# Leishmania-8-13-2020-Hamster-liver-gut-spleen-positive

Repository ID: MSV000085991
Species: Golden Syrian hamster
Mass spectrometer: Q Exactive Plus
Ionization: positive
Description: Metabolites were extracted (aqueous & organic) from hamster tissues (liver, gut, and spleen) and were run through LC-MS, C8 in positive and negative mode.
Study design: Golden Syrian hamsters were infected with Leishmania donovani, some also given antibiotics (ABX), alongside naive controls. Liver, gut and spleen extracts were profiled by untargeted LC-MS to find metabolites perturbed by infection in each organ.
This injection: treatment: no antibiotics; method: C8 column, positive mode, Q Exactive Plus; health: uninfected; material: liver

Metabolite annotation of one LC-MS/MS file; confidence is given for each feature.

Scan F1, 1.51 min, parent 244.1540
strong (>30%): 85.029 [C4H5O2+]
medium (5-30%): 83.049 [C5H7O+] 112.051 185.081 [C9H13O4+] 192.912 210.921 220.906 244.154 [C12H22NO4+ precursor]
weak (<5%): 55.055 [C4H7+] 55.935 56.965 60.081 84.082 84.960 86.097 [C5H12N+] 101.060 171.990 174.901 199.796 202.895 226.180 238.916
-> CAR 5:1, C12H21NO4, [M+H]+; acylcarnitine by its class-specific fragments. Double-bond position and branching are not determined.

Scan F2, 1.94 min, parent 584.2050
strong (>30%): 147.058 [C5H11N2OS+] 325.100 454.142
medium (5-30%): 71.061 [C3H7N2+] 84.045 [C4H6NO+] 85.040 [C3H5N2O+] 86.006 [C3H4NS+] 118.032 [C4H8NOS+] 130.033 [C5H8NOS+] 130.050 [C5H8NO3+] 131.046 [C4H7N2O3+] 149.074 [C5H13N2OS+] 177.033 185.038 231.043 288.065 325.138 428.270 536.379 537.082 566.195 [C21H36N5O9S2+]
weak (<5%): 148.022 [C8H6NS+] 152.816
-> C21H38N5O10S2+; most likely C21H37N5O10S2 as [M+H]+. No structure assigned. (p = 0.90).
Candidates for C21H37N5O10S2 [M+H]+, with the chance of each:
  CC(C)(CO)C(O)C(=O)NCCC(=O)NCCSSCC(NC(=O)CCC(N)C(=O)O)C(=O)NCC(=O)O (in silico) (0.23)
  other (0.77)

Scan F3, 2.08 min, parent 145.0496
strong (>30%): 99.044 [C5H7O2+] 121.966
medium (5-30%): 53.039 [C4H5+] 59.941 62.930 71.050 [C4H7O+] 81.034 [C5H5O+] 122.019 127.039 [C6H7O3+] 145.050 [C6H9O4+ precursor]
weak (<5%): 55.019 [C3H3O+] 57.034 [C3H5O+] 85.029 103.956 115.954 117.970 133.965
-> Ion formula C6H9O4+; adduct and structure open. (p = 0.99)

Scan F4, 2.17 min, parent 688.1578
strong (>30%): 70.066 [C4H8N+] 136.062 [C5H6N5+ protonated adenine] 261.126
medium (5-30%): 72.045 [C3H6NO+] 84.045 [C4H6NO+] 84.081 [C5H10N+] 86.097 [C5H12N+] 88.022 [C3H6NS+] 99.056 [C4H7N2O+] 102.055 [C4H8NO2+] 110.072 [C5H8N3+] 129.102 [C6H13N2O+] 132.048 [C5H10NOS+ from *CCC(=O)NCCS] 142.086 159.059 [C6H11N2OS+] 184.097 348.070
weak (<5%): 56.050 60.045 61.011 [C2H5S+] 72.081 [C4H10N+] 97.029 114.037 [C5H8NS+] 120.081 124.076 175.054 243.116 428.037
-> C21H35N7O13P2S, seen as [M+H]+; assigned to 3'-Dephosphocoenzyme A, CC(C)(COP(=O)(O)OP(=O)(O)OCC1OC(n2cnc3c(N)ncnc32)C(O)C1O)C(O)C(=O)NCCC(=O)NCCS. (p = 0.99).
Candidates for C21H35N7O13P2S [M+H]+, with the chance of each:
  3'-Dephosphocoenzyme A, CC(C)(COP(=O)(O)OP(=O)(O)OCC1OC(n2cnc3c(N)ncnc32)C(O)C1O)C(O)C(=O)NCCC(=O)NCCS (0.99)
  other (0.01)

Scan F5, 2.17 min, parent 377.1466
strong (>30%): 243.087 377.145 [C17H21N4O6+ precursor]
medium (5-30%): 57.034 [C3H5O+] 69.034 [C4H5O+] 172.087 [C10H10N3+] 216.077 [C11H10N3O2+]
weak (<5%): 53.039 [C4H5+] 61.029 [C2H5O2+] 70.066 71.013 [C3H3O2+] 71.050 [C4H7O+] 73.029 [C3H5O2+] 75.045 [C3H7O2+] 81.034 [C5H5O+] 84.081 86.097 99.044 [C5H7O2+] 198.066 [C11H8N3O+] 200.082 [C11H10N3O+] 359.134 [C17H19N4O5+]
-> Level 2: Riboflavin | C17H20N4O6 | [M+H]+ | Cc1cc2nc3c(=O)[nH]c(=O)nc-3n(CC(O)C(O)C(O)CO)c2cc1C Isomers are not excluded.

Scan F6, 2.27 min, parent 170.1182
strong (>30%): 55.055 [C4H7+] 79.055 [C6H7+] 83.086 [C6H11+] 97.102 [C7H13+] 107.086 [C8H11+] 124.112 [C8H14N+] 125.096 [C8H13O+] 128.951 135.081 [C9H11O+] 142.123 [C8H16NO+] 170.118 [C9H16NO2+ precursor]
medium (5-30%): 55.019 [C3H3O+] 57.071 [C4H9+] 67.055 [C5H7+] 69.070 [C5H9+] 72.045 [C3H6NO+] 81.070 [C6H9+] 86.060 [C4H8NO+] 92.050 [C6H6N+] 93.058 [C6H7N+•] 93.070 [C7H9+] 100.112 [C6H14N+] 109.101 [C8H13+] 124.076 [C7H10NO+] 126.055 [C6H8NO2+] 146.961 152.107 [C9H14NO+] 153.091 [C9H13O2+]
-> Ion formula C9H16NO2+; adduct and structure open. (p = 1.00)

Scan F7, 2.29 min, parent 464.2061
strong (>30%): 70.066 76.022 [C2H6NS+] 84.045 [C4H6NO+] 86.097 [C5H12N+] 110.072 139.112 [C9H15O+] 162.022 [C5H8NO3S+] 179.048 [C5H11N2O3S+] 308.090 [C10H18N3O6S+] 317.152
medium (5-30%): 55.055 58.996 69.071 72.081 79.055 83.050 [C5H7O+] 84.081 [C5H10N+] 93.070 95.086 97.065 116.017 [C4H6NOS+] 120.081 129.102 130.050 [C5H8NO3+] 144.011 177.033 233.059 299.142
-> [M+H]+ of C19H33N3O8S. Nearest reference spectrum 4-hydroxynonenal glutathione, CCCCCC(O)C(CC=O)SCC(NC(=O)CCC(N)C(=O)O)C(=O)NCC(=O)O; the fit is partial, so an isomer is as likely.

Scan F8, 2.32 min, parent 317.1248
strong (>30%): 299.113 [C15H15N4O3+]
medium (5-30%): 159.092 [C10H11N2+] 181.063 196.087 [C12H10N3+] 198.102 [C12H12N3+] 212.082 [C12H10N3O+] 214.097 [C12H12N3O+] 228.113 [C13H14N3O+] 274.118 [C14H16N3O3+] 285.098 [C14H13N4O3+] 317.124 [C15H17N4O4+ precursor]
weak (<5%): 72.081 84.081 86.097 171.092 173.107 183.092 [C12H11N2+] 184.087 185.095 186.102 197.095 200.118 213.089 229.084 246.124 260.102 268.095
-> C15H17N4O4+; most likely C15H16N4O4 as [M+H]+. No structure assigned. Likely class: Pteridines and derivatives. (p = 0.95)

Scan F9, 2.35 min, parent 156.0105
strong (>30%): 65.039 [C5H5+] 92.050 [C6H6N+] 108.045 [C6H6NO+] 110.060
medium (5-30%): 68.050 [C4H6N+] 80.050 [C5H6N+] 156.011 [C6H6NO2S+ precursor]
weak (<5%): 69.034 78.034 79.018 [C5H3O+] 96.045
-> Ion formula C6H6NO2S+; adduct and structure open. (p = 1.00)

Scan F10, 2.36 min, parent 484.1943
strong (>30%): 71.050 [C4H7O+] 184.073 [C9H12O4+•] 343.175
medium (5-30%): 55.055 [C4H7+] 70.066 [C4H8N+] 72.081 [C4H10N+] 83.086 [C6H11+] 84.045 [C4H6NO+] 84.081 [C5H10N+] 86.097 [C5H12N+] 97.102 [C7H13+] 99.044 [C5H7O2+] 104.107 [C5H14NO+] 107.086 [C8H11+] 125.000 125.096 [C8H13O+] 129.102 189.112 [C9H17O4+] 227.128 [C12H19O4+] 466.181
weak (<5%): 60.081 67.055 81.070 [C6H9+] 102.055 110.071 120.081 [C8H10N+] 124.075 [C7H10NO+] 299.150 [C15H23O6+]
-> The ion is best explained as C26H30NO8+.

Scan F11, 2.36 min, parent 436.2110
strong (>30%): 69.070 [C5H9+] 84.045 [C4H6NO+] 116.017 [C4H6NOS+] 130.050 [C5H8NO3+] 162.022 [C5H8NO3S+] 272.131 [C13H22NO3S+] 290.142 [C13H24NO4S+] 307.168 [C13H27N2O4S+] 361.178 [C16H29N2O5S+]
medium (5-30%): 55.019 [C3H3O+] 58.996 [C2H3S+] 67.055 [C5H7+] 74.006 [C2H4NS+] 76.022 [C2H6NS+] 86.097 [C5H12N+] 87.027 [C4H7S+] 111.117 [C8H15+] 112.040 [C5H6NO2+] 143.089 [C8H15S+] 144.011 [C5H6NO2S+] 145.061 [C5H9N2O3+] 159.084 [C8H15OS+] 161.099 [C8H17OS+] 187.115 [C10H19OS+] 204.141 [C10H22NOS+] 289.159 [C13H25N2O3S+] 295.153 436.212 [C18H34N3O7S+ precursor]
-> C18H34N3O7S+; most likely C18H33N3O7S as [M+H]+. No structure assigned. (p = 0.96)

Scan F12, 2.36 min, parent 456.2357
strong (>30%): 86.097 [C5H12N+] 104.107 [C5H14NO+] 184.073 [C5H15NO4P+]
medium (5-30%): 60.081 [C3H10N+] 125.000 [C2H6O4P+] 456.235 [C19H39NO9P+ precursor]
weak (<5%): 69.070 71.073 98.984 438.224
-> C19H39NO9P+; most likely C19H38NO9P as [M+H]+. No structure assigned. Likely class: Glycerophospholipids. (p = 0.90).
Candidates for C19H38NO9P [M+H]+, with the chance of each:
  CCOC(=O)CCCCCCCC(=O)OCC(O)COP(=O)([O-])OCC[N+](C)(C)C (in silico) (0.13)
  other (0.87)
